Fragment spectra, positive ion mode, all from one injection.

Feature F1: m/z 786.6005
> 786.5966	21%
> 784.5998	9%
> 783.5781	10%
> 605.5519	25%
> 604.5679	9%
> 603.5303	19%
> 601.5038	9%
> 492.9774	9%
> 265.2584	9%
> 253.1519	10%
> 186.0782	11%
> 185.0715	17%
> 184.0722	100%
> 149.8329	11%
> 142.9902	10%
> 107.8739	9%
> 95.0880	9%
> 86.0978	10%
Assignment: PC 36:2, C44H84NO8P, [M+H]+; phosphatidylcholine by its class-specific fragments. Retention time: 7.3 min.

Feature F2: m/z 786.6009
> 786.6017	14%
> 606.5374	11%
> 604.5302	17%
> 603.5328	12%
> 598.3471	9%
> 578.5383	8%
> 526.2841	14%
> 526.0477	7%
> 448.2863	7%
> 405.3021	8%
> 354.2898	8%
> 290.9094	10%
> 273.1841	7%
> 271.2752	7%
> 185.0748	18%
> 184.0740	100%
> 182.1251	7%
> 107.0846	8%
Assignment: PC 36:2, C44H84NO8P, [M+H]+; phosphatidylcholine by its class-specific fragments. Retention time: 7.4 min.

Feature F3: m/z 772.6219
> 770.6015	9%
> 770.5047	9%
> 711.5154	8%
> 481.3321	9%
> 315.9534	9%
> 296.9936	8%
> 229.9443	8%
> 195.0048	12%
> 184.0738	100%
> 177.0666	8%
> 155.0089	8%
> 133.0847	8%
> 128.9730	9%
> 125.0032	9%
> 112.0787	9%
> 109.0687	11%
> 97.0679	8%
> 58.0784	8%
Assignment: Level 3: PC O-36:2 | C44H86NO7P | [M+H]+. Retention time: 10.2 min.

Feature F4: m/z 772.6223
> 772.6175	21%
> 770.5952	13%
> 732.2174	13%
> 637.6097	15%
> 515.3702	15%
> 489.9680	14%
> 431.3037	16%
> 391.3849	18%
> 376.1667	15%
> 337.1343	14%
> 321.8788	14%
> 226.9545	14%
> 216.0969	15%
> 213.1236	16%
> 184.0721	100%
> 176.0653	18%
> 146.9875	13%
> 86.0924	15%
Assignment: Level 3: PC O-36:2 | C44H86NO7P | [M+H]+. Retention time: 7.1 min.

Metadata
Species: Homo sapiens
Instrument: maXis
Sample: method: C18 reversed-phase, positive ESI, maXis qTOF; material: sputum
Title: Cross Sectional CF Sputum Samples
